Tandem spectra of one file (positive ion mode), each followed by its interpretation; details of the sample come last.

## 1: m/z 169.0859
> 169.0862; 100 <C9H13O3+ precursor>
> 109.0643; 63 <C7H9O+ loss of C2H4O2>
> 123.0800; 35 <C8H11O+ loss of CH2O2>
> 111.0436; 32 <C6H7O2+ loss of C3H6O>
> 127.0749; 24 <C7H11O2+ loss of C2H2O>
> 151.0749; 17 <C9H11O2+ loss of H2O>
> 81.0694; 9 <C6H9+ loss of C3H4O3>
> 141.0905; 7 <C8H13O2+ loss of CO>
> 141.0692; 4
> 99.0799; 4 <C6H11O+ loss of C3H2O2>
> 154.0774; 3
> 151.0388; 2
> 85.0641; 2
> 95.0848; 2
> 69.0331; 2
> 111.0796; 1
Which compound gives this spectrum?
Ion C9H13O3+, likely [M+H]+ of C9H12O3; structure open. RT 214 s.
Candidates for C9H12O3 [M+H]+, with the chance of each: 0.13 3-methyl-2-(3-oxobutyl)-2H-furan-5-one, CC(=O)CCC1OC(=O)C=C1C; 0.04 3,5-dimethyl-5-(2-oxopropyl)furan-2-one, CC(=O)CC1(C)C=C(C)C(=O)O1; 0.03 8-oxaspiro[4.5]decane-7,9-dione, O=C1CC2(CCCC2)CC(=O)O1; 0.80 none of these

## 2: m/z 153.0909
> 153.0900; 100 <C9H13O2+ precursor>
> 111.0798; 82 <C7H11O+ loss of C2H2O>
> 93.0692; 64 <C7H9+ loss of C2H4O2>
> 135.0798; 16 <C9H11O+ loss of H2O>
> 107.0849; 15 <C8H11+ loss of CH2O2>
> 125.0954; 6 <C8H13O+ loss of CO>
> 125.0590; 3
> 111.0436; 3
> 95.0484; 3
> 91.0537; 2
> 109.1004; 2
> 135.0437; 2
Identity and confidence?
Ion formula C9H13O2+; adduct and structure open. RT 224 s.

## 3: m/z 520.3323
> 133.0853; 100 <C6H13O3+ from *CCOCCOCCO>
> 89.0591; 88 <C4H9O2+ from *CCOCCO>
> 177.1110; 25 <C8H17O4+ from *CCOCCOCCOCCO>
> 107.0694; 7 <C4H11O3+ from *OCCOCCO>
> 342.0395; 3
> 124.0915; 3
> 404.2340; 3
> 449.5298; 3
> 495.7136; 3
> 118.1331; 3
> 297.9881; 3
Identity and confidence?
C22H46O12, seen as [M+NH4]+; assigned to undecaethylene glycol, OCCOCCOCCOCCOCCOCCOCCOCCOCCOCCOCCO. Likely class: Organooxygen compounds. RT 230 s.
Candidates for C22H46O12 [M+NH4]+, with the chance of each: 0.94 undecaethylene glycol, OCCOCCOCCOCCOCCOCCOCCOCCOCCOCCOCCO; 0.06 none of these

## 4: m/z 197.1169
> 197.1166; 100 <C11H17O3+ precursor>
> 179.1061; 56 <C11H15O2+ loss of H2O>
> 135.1163; 23 <C10H15+ loss of CH2O3>
> 161.0956; 10 <C11H13O+ loss of 2 H2O>
> 133.1007; 5 <C10H13+ loss of CH2O2 + H2O>
> 107.0850; 5 <C8H11+ loss of C3H6O3>
> 151.1111; 2 <C10H15O+ loss of CH2O2>
> 137.0954; 1 <C9H13O+ loss of C2H4O2>
Annotation?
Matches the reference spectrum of Loliolide. Formula C11H16O3, ion [M+H]+, structure CC1(C)CC(O)CC2(C)OC(=O)C=C12. (Organoheterocyclic compounds > Benzofurans). RT 258 s.

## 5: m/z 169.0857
> 123.0800; 100 <C8H11O+ loss of CH2O2>
> 169.0856; 64 <C9H13O3+ precursor>
> 109.0643; 15 <C7H9O+ loss of C2H4O2>
> 151.0750; 12 <C9H11O2+ loss of H2O>
> 127.0748; 4 <C7H11O2+ loss of C2H2O>
> 111.0437; 4
> 141.0697; 3
> 154.0775; 3
> 81.0694; 2
> 141.0905; 2
Identity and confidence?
Ion formula C9H13O3+; adduct and structure open. RT 276 s.
Candidates for C9H12O3 [M+H]+, with the chance of each: 0.09 3-methyl-2-(3-oxobutyl)-2H-furan-5-one, CC(=O)CCC1OC(=O)C=C1C; 0.04 Epoxyoxophorone, CC1(C)CC(=O)C2OC2(C)C1=O; 0.03 2-(3-oxobutyl)cyclopentane-1,3-dione, CC(=O)CCC1C(=O)CCC1=O; 0.03 CC(=O)CCC1=C(C)COC1=O (in silico); 0.81 none of these

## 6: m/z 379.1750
> 379.1721; 100 <C20H27O7+ precursor>
> 361.1635; 27 <C20H25O6+ loss of H2O>
> 361.1249; 19
> 315.1579; 19 <C19H23O4+ loss of CH2O2 + H2O>
> 343.1530; 16 <C20H23O5+ loss of 2 H2O>
> 333.1675; 15 <C19H25O5+ loss of CH2O2>
> 333.1387; 11
> 297.1471; 11 <C19H21O3+ loss of CH6O4>
> 315.1216; 10 <C18H19O5+ loss of C2H8O2>
> 301.1420; 10 <C18H21O4+ loss of C2H6O3>
> 287.1251; 8
> 269.1514; 8 <C18H21O2+ loss of C2H6O5>
> 319.1541; 7
> 255.1375; 7 <C17H19O2+ loss of C3H8O5>
> 273.1093; 7
> 343.1158; 7
> 273.1469; 7 <C17H21O3+ loss of C3H6O4>
> 325.1418; 6 <C20H21O4+ loss of 3 H2O>
> 215.1061; 6 <C14H15O2+ loss of C6H12O5>
> 317.1360; 6 <C18H21O5+ loss of C2H6O2>
> 283.1310; 6 <C18H19O3+ loss of C2H8O4>
> 269.1169; 6 <C17H17O3+ loss of C3H10O4>
> 259.1322; 6 <C16H19O3+ loss of C4H8O4>
> 233.1152; 6 <C14H17O3+ loss of C6H10O4>
> 287.1637; 5 <C18H23O3+ loss of C2H4O4>
> 245.1154; 5 <C15H17O3+ loss of C5H10O4>
> 335.1433; 5
> 241.1215; 5 <C16H17O2+ loss of C4H10O5>
> 297.1117; 5 <C18H17O4+ loss of C2H10O3>
> 301.1060; 5 <C17H17O5+ loss of C3H10O2>
> 231.1004; 5 <C14H15O3+ loss of C6H12O4>
> 217.1197; 5
> 317.1717; 5
> 243.1375; 4 <C16H19O2+ loss of C4H8O5>
> 255.1008; 4
> 319.1190; 4
Best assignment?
Ion C20H27O7+, likely [M+H]+ of C20H26O7; structure open. RT 287 s.

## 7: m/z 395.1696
> 395.1675; 100 <C20H27O8+ precursor>
> 377.1590; 32 <C20H25O7+ loss of H2O>
> 331.1524; 21 <C19H23O5+ loss of CH2O2 + H2O>
> 359.1469; 19 <C20H23O6+ loss of 2 H2O>
> 313.1408; 16 <C19H21O4+ loss of CH6O4>
> 349.1681; 14
> 289.1416; 11 <C17H21O4+ loss of C3H6O4>
> 377.2430; 10
> 285.1487; 10
> 271.1311; 10 <C17H19O3+ loss of C3H8O5>
> 303.1578; 9 <C18H23O4+ loss of C2H4O4>
> 317.1357; 9 <C18H21O5+ loss of C2H6O3>
> 335.1483; 9 <C18H23O6+ loss of C2H4O2>
> 377.1123; 8
> 377.2050; 8
> 341.1357; 8 <C20H21O5+ loss of 3 H2O>
> 229.1208; 7 <C15H17O2+ loss of C5H10O6>
> 295.1310; 7 <C19H19O3+ loss of CH8O5>
> 243.1365; 6 <C16H19O2+ loss of C4H8O6>
> 189.0898; 6 <C12H13O2+>
> 331.1164; 6 <C18H19O6+ loss of C2H8O2>
> 245.1160; 6 <C15H17O3+ loss of C5H10O5>
> 257.1160; 6 <C16H17O3+ loss of C4H10O5>
> 253.1208; 6 <C17H17O2+ loss of C3H10O6>
> 349.1291; 6
> 351.1388; 6
> 187.1104; 6 <C13H15O+>
> 275.1265; 6 <C16H19O4+ loss of C4H8O4>
> 219.0991; 6
> 203.1052; 6 <C13H15O2+ loss of C7H12O6>
> 177.0903; 6 <C11H13O2+>
> 243.0995; 6 <C15H15O3+ loss of C5H12O5>
> 299.1254; 5 <C18H19O4+ loss of C2H8O4>
> 215.1062; 5 <C14H15O2+ loss of C6H12O6>
> 315.1574; 5 <C19H23O4+ loss of CH4O4>
> 217.1213; 5 <C14H17O2+ loss of C6H10O6>
Identity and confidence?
Ion C20H27O8+, likely [M+H]+ of C20H26O8; structure open. RT 287 s.

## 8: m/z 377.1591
> 377.1560; 100 <C20H25O7+ precursor>
> 359.1473; 19 <C20H23O6+ loss of H2O>
> 331.1530; 14 <C19H23O5+ loss of CH2O2>
> 313.1420; 12 <C19H21O4+ loss of CH2O2 + H2O>
> 341.1373; 8 <C20H21O5+ loss of 2 H2O>
> 285.1474; 8 <C18H21O3+ loss of C2H4O4>
> 271.1307; 7 <C17H19O3+ loss of C3H6O4>
> 359.1855; 5
> 299.1271; 5 <C18H19O4+ loss of C2H6O3>
> 317.1383; 5
> 315.1570; 5 <C19H23O4+ loss of CH2O3>
> 253.1204; 4 <C17H17O2+ loss of C3H8O5>
> 295.1315; 4 <C19H19O3+ loss of CH6O4>
> 269.1527; 4 <C18H21O2+ loss of C2H4O5>
> 313.1776; 4
> 257.1170; 4 <C16H17O3+ loss of C4H8O4>
> 341.1734; 4
> 267.1375; 4 <C18H19O2+ loss of C2H6O5>
> 303.1588; 4 <C18H23O4+ loss of C2H2O3>
> 243.1366; 3 <C16H19O2+ loss of C4H6O5>
> 241.1222; 3
> 359.1114; 3
> 297.1445; 3
> 257.1508; 3
> 285.1083; 3
> 289.1413; 3 <C17H21O4+ loss of C3H4O3>
> 333.1678; 3 <C19H25O5+ loss of CO2>
> 287.1606; 3
> 331.1901; 3
> 165.0901; 3 <C10H13O2+>
> 287.1269; 3 <C17H19O4+ loss of C3H6O3>
> 303.1221; 3 <C17H19O5+ loss of C3H6O2>
> 333.1308; 3 <C18H21O6+ loss of C2H4O>
> 135.0799; 2 <C9H11O+>
> 229.1221; 2 <C15H17O2+ loss of C5H8O5>
> 191.1054; 2 <C12H15O2+ loss of C8H10O5>
Best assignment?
Ion C20H25O7+, likely [M+H]+ of C20H24O7; structure open. RT 296 s.

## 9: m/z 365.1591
> 365.1562; 100 <C19H25O7+ precursor>
> 347.1472; 29 <C19H23O6+ loss of H2O>
> 319.1523; 24 <C18H23O5+ loss of CH2O2>
> 301.1415; 18 <C18H21O4+ loss of CH2O2 + H2O>
> 329.1364; 14 <C19H21O5+ loss of 2 H2O>
> 273.1476; 11 <C17H21O3+ loss of C2H4O4>
> 259.1311; 10 <C16H19O3+ loss of C3H6O4>
> 305.1367; 9 <C17H21O5+ loss of C2H4O2>
> 255.1373; 9 <C17H19O2+ loss of C2H6O5>
> 283.1323; 9 <C18H19O3+ loss of CH6O4>
> 287.1260; 8 <C17H19O4+ loss of C2H6O3>
> 245.1147; 6
> 311.1284; 6
> 241.1214; 6 <C16H17O2+ loss of C3H8O5>
> 303.1562; 5
> 347.1856; 5
> 329.1737; 5
> 301.1781; 5
> 135.0799; 5 <C9H11O+>
> 231.1353; 5
> 273.1104; 5 <C16H17O4+ loss of C3H8O3>
> 347.1100; 5
> 177.0898; 4 <C11H13O2+ loss of C8H12O5>
> 277.1421; 4 <C16H21O4+ loss of C3H4O3>
> 257.1528; 4 <C17H21O2+ loss of C2H4O5>
> 213.1266; 4 <C15H17O+ loss of C4H8O6>
> 107.0845; 4 <C8H11+>
> 227.1421; 4 <C16H19O+ loss of C3H6O6>
> 243.1371; 4 <C16H19O2+ loss of C3H6O5>
> 179.1061; 4 <C11H15O2+ loss of C8H10O5>
> 161.0955; 4 <C11H13O+>
> 203.1060; 4 <C13H15O2+ loss of C6H10O5>
> 125.0590; 4 <C7H9O2+>
> 231.0975; 4
> 239.1413; 4 <C17H19O+ loss of C2H6O6>
> 189.0898; 4 <C12H13O2+ loss of C7H12O5>
What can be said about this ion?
Ion C19H25O7+, likely [M+H]+ of C19H24O7; structure open. RT 299 s.

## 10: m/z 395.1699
> 395.1670; 100 <C20H27O8+ precursor>
> 377.1565; 30 <C20H25O7+ loss of H2O>
> 331.1523; 18 <C19H23O5+ loss of CH2O2 + H2O>
> 349.1619; 15 <C19H25O6+ loss of CH2O2>
> 359.1481; 14 <C20H23O6+ loss of 2 H2O>
> 313.1422; 12 <C19H21O4+ loss of CH6O4>
> 303.1587; 10 <C18H23O4+ loss of C2H4O4>
> 271.1317; 10 <C17H19O3+ loss of C3H8O5>
> 317.1387; 10
> 285.1476; 10 <C18H21O3+ loss of C2H6O5>
> 335.1476; 9 <C18H23O6+ loss of C2H4O2>
> 289.1434; 7
> 143.1177; 7
> 275.1264; 6 <C16H19O4+ loss of C4H8O4>
> 257.1169; 6 <C16H17O3+ loss of C4H10O5>
> 359.1862; 6
> 341.1375; 6 <C20H21O5+ loss of 3 H2O>
> 191.1064; 6 <C12H15O2+>
> 107.0855; 6 <C8H11+>
> 153.0542; 6 <C8H9O3+>
> 333.1688; 6 <C19H25O5+ loss of CH2O3>
> 144.1216; 5
> 181.0851; 5 <C10H13O3+>
> 299.1270; 5 <C18H19O4+ loss of C2H8O4>
> 377.2021; 5
> 253.1214; 5 <C17H17O2+ loss of C3H10O6>
> 203.1069; 5
> 247.1316; 5 <C15H19O3+ loss of C5H8O5>
> 243.1377; 5 <C16H19O2+ loss of C4H8O6>
> 231.1015; 5 <C14H15O3+ loss of C6H12O5>
> 257.1544; 5
> 151.0751; 5 <C9H11O2+>
> 243.1021; 5
> 367.1534; 5
> 363.1473; 4
> 229.1223; 4
Best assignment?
Ion C20H27O8+, likely [M+H]+ of C20H26O8; structure open. RT 310 s.

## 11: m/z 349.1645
> 349.1623; 100 <C19H25O6+ precursor>
> 331.1526; 25 <C19H23O5+ loss of H2O>
> 303.1575; 21 <C18H23O4+ loss of CH2O2>
> 285.1469; 16 <C18H21O3+ loss of CH2O2 + H2O>
> 313.1416; 11 <C19H21O4+ loss of 2 H2O>
> 289.1421; 9 <C17H21O4+ loss of C2H4O2>
> 257.1530; 8 <C17H21O2+ loss of C2H4O4>
> 243.1363; 8 <C16H19O2+ loss of C3H6O4>
> 271.1316; 7 <C17H19O3+ loss of C2H6O3>
> 303.1218; 7 <C17H19O5+ loss of C2H6O>
> 331.1156; 7
> 257.1165; 6 <C16H17O3+ loss of C3H8O3>
> 331.1887; 5
> 317.0917; 5
> 287.1635; 5 <C18H23O3+ loss of CH2O3>
> 285.1108; 4 <C17H17O4+ loss of C2H8O2>
> 275.1252; 4
> 261.1465; 4 <C16H21O3+ loss of C3H4O3>
> 229.1217; 4 <C15H17O2+ loss of C4H8O4>
> 267.1379; 4
> 239.1437; 4
> 243.1003; 4 <C15H15O3+ loss of C4H10O3>
> 203.1075; 4
> 245.1169; 4 <C15H17O3+ loss of C4H8O3>
> 215.1062; 4 <C14H15O2+ loss of C5H10O4>
> 313.1784; 4
> 201.0913; 4
> 231.1000; 4 <C14H15O3+ loss of C5H10O3>
> 201.1259; 4 <C14H17O+ loss of C5H8O5>
> 289.1062; 4 <C16H17O5+ loss of C3H8O>
> 275.1634; 3 <C17H23O3+ loss of C2H2O3>
> 231.1371; 3 <C15H19O2+ loss of C4H6O4>
> 305.1359; 3 <C17H21O5+ loss of C2H4O>
> 149.0953; 3 <C10H13O+>
> 225.1268; 3 <C16H17O+ loss of C3H8O5>
> 261.1104; 3 <C15H17O4+ loss of C4H8O2>
Best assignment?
Ion formula C19H25O6+; adduct and structure open. RT 312 s.

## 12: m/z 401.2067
> 401.2052; 100 <C22H29N2O5+ precursor>
> 234.1118; 75 <C13H16NO3+ loss of C9H13NO2>
> 173.0956; 12 <C12H13O+>
> 235.1151; 7
> 135.0800; 6 <C9H11O+>
> 161.0956; 5 <C11H13O+>
> 74.0596; 4 <C3H8NO+>
> 208.1326; 2
What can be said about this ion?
Ion C22H29N2O5+, likely [M+H]+ of C22H28N2O5; structure open. RT 312 s.
Candidates for C22H28N2O5 [M+H]+, with the chance of each: 0.20 CC(Cc1ccc(OCC2CNC(=O)O2)cc1)NCC(O)COc1ccccc1 (in silico); 0.80 none of these

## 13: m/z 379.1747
> 379.1726; 100 <C20H27O7+ precursor>
> 361.1621; 24 <C20H25O6+ loss of H2O>
> 315.1572; 18 <C19H23O4+ loss of CH2O2 + H2O>
> 343.1517; 15 <C20H23O5+ loss of 2 H2O>
> 333.1680; 14 <C19H25O5+ loss of CH2O2>
> 301.1416; 9 <C18H21O4+ loss of C2H6O3>
> 319.1516; 9 <C18H23O5+ loss of C2H4O2>
> 273.1470; 8 <C17H21O3+ loss of C3H6O4>
> 287.1643; 8
> 255.1372; 7 <C17H19O2+ loss of C3H8O5>
> 297.1465; 7 <C19H21O3+ loss of CH6O4>
> 361.1251; 7
> 269.1526; 7 <C18H21O2+ loss of C2H6O5>
> 271.1692; 5
> 335.1459; 5
> 143.1173; 5
> 233.1148; 5
> 333.1334; 5
> 325.1405; 5
> 217.1221; 5 <C14H17O2+ loss of C6H10O5>
> 259.1328; 5
> 283.1335; 5
> 273.1106; 4 <C16H17O4+ loss of C4H10O3>
> 245.1158; 4 <C15H17O3+ loss of C5H10O4>
> 315.1208; 4 <C18H19O5+ loss of C2H8O2>
> 241.1205; 4 <C16H17O2+ loss of C4H10O5>
> 271.1310; 4 <C17H19O3+ loss of C3H8O4>
> 299.1619; 4 <C19H23O3+ loss of CH4O4>
> 317.1358; 4 <C18H21O5+ loss of C2H6O2>
> 187.1112; 4 <C13H15O+ loss of C7H12O6>
> 227.1062; 4 <C15H15O2+ loss of C5H12O5>
> 189.0900; 3 <C12H13O2+ loss of C8H14O5>
> 243.1367; 3 <C16H19O2+ loss of C4H8O5>
> 149.0948; 3 <C10H13O+>
> 177.0898; 3 <C11H13O2+>
> 257.1524; 3 <C17H21O2+ loss of C3H6O5>
What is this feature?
Ion C20H27O7+, likely [M+H]+ of C20H26O7; structure open. RT 320 s.

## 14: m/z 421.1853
> 421.1857; 100 <C22H29O8+ precursor>
> 403.1733; 18 <C22H27O7+ loss of H2O>
> 357.1683; 15 <C21H25O5+ loss of CH2O2 + H2O>
> 339.1569; 10 <C21H23O4+ loss of CH6O4>
> 385.1623; 9 <C22H25O6+ loss of 2 H2O>
> 375.1823; 9
> 315.1589; 8 <C19H23O4+ loss of C3H6O4>
> 361.1628; 7 <C20H25O6+ loss of C2H4O2>
> 311.1626; 7 <C20H23O3+ loss of C2H6O5>
> 377.1510; 7
> 343.1526; 6 <C20H23O5+ loss of C2H6O3>
> 325.1426; 6 <C20H21O4+ loss of C2H8O4>
> 359.1792; 6
> 359.1483; 6 <C20H23O6+ loss of C2H6O2>
> 403.1240; 6
> 367.1528; 5 <C22H23O5+ loss of 3 H2O>
> 297.1468; 5 <C19H21O3+ loss of C3H8O5>
> 329.1373; 5 <C19H21O5+ loss of C3H8O3>
> 377.1920; 5
> 255.1371; 5 <C17H19O2+ loss of C5H10O6>
> 329.1747; 5
> 283.1318; 5 <C18H19O3+ loss of C4H10O5>
> 151.0744; 4 <C9H11O2+>
> 243.1372; 4 <C16H19O2+ loss of C6H10O6>
> 177.0900; 4 <C11H13O2+>
> 123.0796; 4 <C8H11O+>
> 389.1578; 4 <C21H25O7+ loss of CH4O>
> 187.1103; 4 <C13H15O+>
> 313.1780; 4 <C20H25O3+ loss of C2H4O5>
> 271.1328; 4
> 269.1151; 4 <C17H17O3+ loss of C5H12O5>
> 109.0643; 4 <C7H9O+>
> 313.1415; 4 <C19H21O4+ loss of C3H8O4>
> 157.1007; 4 <C12H13+>
> 357.1320; 4 <C20H21O6+ loss of C2H8O2>
> 375.1446; 4
What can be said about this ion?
Ion C22H29O8+, likely [M+H]+ of C22H28O8; structure open. RT 324 s.

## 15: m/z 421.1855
> 421.1833; 100 <C22H29O8+ precursor>
> 403.1725; 17 <C22H27O7+ loss of H2O>
> 357.1671; 13 <C21H25O5+ loss of CH2O2 + H2O>
> 385.1603; 9
> 377.1937; 9 <C21H29O6+ loss of CO2>
> 375.1802; 8
> 339.1569; 8 <C21H23O4+ loss of CH6O4>
> 329.1732; 7 <C20H25O4+ loss of C2H4O4>
> 361.1633; 7 <C20H25O6+ loss of C2H4O2>
> 359.1857; 6
> 297.1470; 6 <C19H21O3+ loss of C3H8O5>
> 403.1315; 6
> 315.1570; 6 <C19H23O4+ loss of C3H6O4>
> 267.1184; 6
> 311.1617; 5 <C20H23O3+ loss of C2H6O5>
> 343.1531; 5 <C20H23O5+ loss of C2H6O3>
> 389.1565; 5 <C21H25O7+ loss of CH4O>
> 377.1546; 5
> 311.1077; 5
> 357.2048; 4
> 240.1010; 4
> 301.1414; 4 <C18H21O4+ loss of C4H8O4>
> 341.1730; 4 <C21H25O4+ loss of CH4O4>
> 149.0954; 4 <C10H13O+>
> 367.1519; 4 <C22H23O5+ loss of 3 H2O>
> 313.1806; 4
> 375.1408; 4 <C20H23O7+ loss of C2H6O>
> 125.0590; 4 <C7H9O2+>
> 269.1516; 4 <C18H21O2+ loss of C4H8O6>
> 191.1056; 3 <C12H15O2+>
> 153.0904; 3 <C9H13O2+>
> 109.0640; 3 <C7H9O+>
> 367.1898; 3
> 285.1457; 3
> 151.0749; 3 <C9H11O2+>
> 325.1769; 3 <C21H25O3+ loss of CH4O5>
Which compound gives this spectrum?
Ion formula C22H29O8+; adduct and structure open. RT 334 s.

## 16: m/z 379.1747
> 379.1717; 100 <C20H27O7+ precursor>
> 361.1630; 11 <C20H25O6+ loss of H2O>
> 333.1686; 7 <C19H25O5+ loss of CH2O2>
> 315.1578; 7 <C19H23O4+ loss of CH2O2 + H2O>
> 343.1524; 6 <C20H23O5+ loss of 2 H2O>
> 297.1466; 4 <C19H21O3+ loss of CH6O4>
> 301.1415; 3 <C18H21O4+ loss of C2H6O3>
> 319.1519; 3 <C18H23O5+ loss of C2H4O2>
> 347.1081; 3
> 287.1626; 3 <C18H23O3+ loss of C2H4O4>
> 255.1368; 3 <C17H19O2+ loss of C3H8O5>
> 273.1475; 2 <C17H21O3+ loss of C3H6O4>
> 361.1255; 2
> 269.1540; 2
> 317.1712; 2
> 343.1888; 2
> 347.1479; 2 <C19H23O6+ loss of CH4O>
> 271.1687; 2 <C18H23O2+ loss of C2H4O5>
> 245.1157; 2 <C15H17O3+ loss of C5H10O4>
> 335.1485; 2 <C18H23O6+ loss of C2H4O>
> 275.1607; 2
> 325.1417; 2 <C20H21O4+ loss of 3 H2O>
> 259.1315; 2 <C16H19O3+ loss of C4H8O4>
> 283.1321; 2 <C18H19O3+ loss of C2H8O4>
> 333.1337; 2
> 215.1063; 2 <C14H15O2+ loss of C6H12O5>
> 227.1054; 2 <C15H15O2+ loss of C5H12O5>
> 151.0745; 2 <C9H11O2+>
> 361.2033; 2
> 315.1223; 1 <C18H19O5+ loss of C2H8O2>
> 123.0797; 1 <C8H11O+>
> 217.1216; 1 <C14H17O2+ loss of C6H10O5>
> 213.1267; 1 <C15H17O+ loss of C5H10O6>
> 231.1007; 1 <C14H15O3+ loss of C6H12O4>
> 203.1054; 1 <C13H15O2+ loss of C7H12O5>
> 137.0954; 1 <C9H13O+>
Identity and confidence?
Ion C20H27O7+, likely [M+H]+ of C20H26O7; structure open. RT 335 s.

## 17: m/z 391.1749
> 391.1717; 100 <C21H27O7+ precursor>
> 373.1634; 17 <C21H25O6+ loss of H2O>
> 345.1688; 12 <C20H25O5+ loss of CH2O2>
> 327.1587; 11 <C20H23O4+ loss of CH2O2 + H2O>
> 355.1527; 7 <C21H23O5+ loss of 2 H2O>
> 149.0229; 7 <C8H5O3+>
> 299.1631; 6 <C19H23O3+ loss of C2H4O4>
> 373.2005; 6
> 331.1535; 6 <C19H23O5+ loss of C2H4O2>
> 313.1426; 5 <C19H21O4+ loss of C2H6O3>
> 355.1859; 5
> 309.1474; 5 <C20H21O3+ loss of CH6O4>
> 329.1727; 4 <C20H25O4+ loss of CH2O3>
> 373.1251; 4
> 271.1314; 4 <C17H19O3+ loss of C4H8O4>
> 347.1783; 4
> 285.1474; 4 <C18H21O3+ loss of C3H6O4>
> 299.1280; 3
> 281.1513; 3 <C19H21O2+ loss of C2H6O5>
> 347.1478; 3 <C19H23O6+ loss of C2H4O>
> 359.1483; 3 <C20H23O6+ loss of CH4O>
> 229.1219; 3 <C15H17O2+ loss of C6H10O5>
> 267.1374; 3 <C18H19O2+ loss of C3H8O5>
> 271.1678; 3 <C18H23O2+ loss of C3H4O5>
> 243.1377; 3 <C16H19O2+ loss of C5H8O5>
> 215.1056; 3 <C14H15O2+ loss of C7H12O5>
> 257.1530; 3 <C17H21O2+ loss of C4H6O5>
> 259.1313; 3 <C16H19O3+ loss of C5H8O4>
> 327.1953; 3
> 327.1214; 3 <C19H19O5+ loss of C2H8O2>
> 309.1831; 3
> 165.0903; 3 <C10H13O2+>
> 317.1750; 3
> 283.1684; 2 <C19H23O2+ loss of C2H4O5>
> 289.1434; 2
> 161.0956; 2 <C11H13O+>
What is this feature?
Ion formula C21H27O7+; adduct and structure open. RT 338 s.

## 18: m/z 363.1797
> 363.1767; 100 <C20H27O6+ precursor>
> 345.1680; 23 <C20H25O5+ loss of H2O>
> 317.1727; 14 <C19H25O4+ loss of CH2O2>
> 299.1623; 13 <C19H23O3+ loss of CH2O2 + H2O>
> 327.1575; 12 <C20H23O4+ loss of 2 H2O>
> 345.1309; 9
> 271.1686; 8 <C18H23O2+ loss of C2H4O4>
> 285.1472; 8 <C18H21O3+ loss of C2H6O3>
> 317.1369; 8 <C18H21O5+ loss of C2H6O>
> 303.1579; 7 <C18H23O4+ loss of C2H4O2>
> 81.0693; 6 <C6H9+>
> 271.1322; 6 <C17H19O3+ loss of C3H8O3>
> 281.1531; 5 <C19H21O2+ loss of CH6O4>
> 257.1525; 5 <C17H21O2+ loss of C3H6O4>
> 243.1364; 5 <C16H19O2+ loss of C4H8O4>
> 299.1259; 5 <C18H19O4+ loss of C2H8O2>
> 177.0897; 4 <C11H13O2+ loss of C9H14O4>
> 229.1208; 4 <C15H17O2+ loss of C5H10O4>
> 217.1226; 4
> 215.1056; 4 <C14H15O2+ loss of C6H12O4>
> 303.1214; 4 <C17H19O5+ loss of C3H8O>
> 273.1467; 4 <C17H21O3+ loss of C3H6O3>
> 257.1170; 4 <C16H17O3+ loss of C4H10O3>
> 331.1117; 4
> 275.1608; 4
> 219.1009; 4 <C13H15O3+ loss of C7H12O3>
> 239.1431; 4
> 203.1062; 4 <C13H15O2+ loss of C7H12O4>
> 345.2115; 4
> 301.1786; 3 <C19H25O3+ loss of CH2O3>
> 287.1253; 3 <C17H19O4+ loss of C3H8O2>
> 285.1113; 3 <C17H17O4+ loss of C3H10O2>
> 289.1432; 3 <C17H21O4+ loss of C3H6O2>
> 319.1505; 3
> 165.0901; 3 <C10H13O2+ loss of C10H14O4>
> 161.0954; 3 <C11H13O+>
Annotation?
Ion formula C20H27O6+; adduct and structure open. RT 345 s.

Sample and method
Source given for the study: environmental samples
MS platform: LTQ Orbitrap Elite
Material: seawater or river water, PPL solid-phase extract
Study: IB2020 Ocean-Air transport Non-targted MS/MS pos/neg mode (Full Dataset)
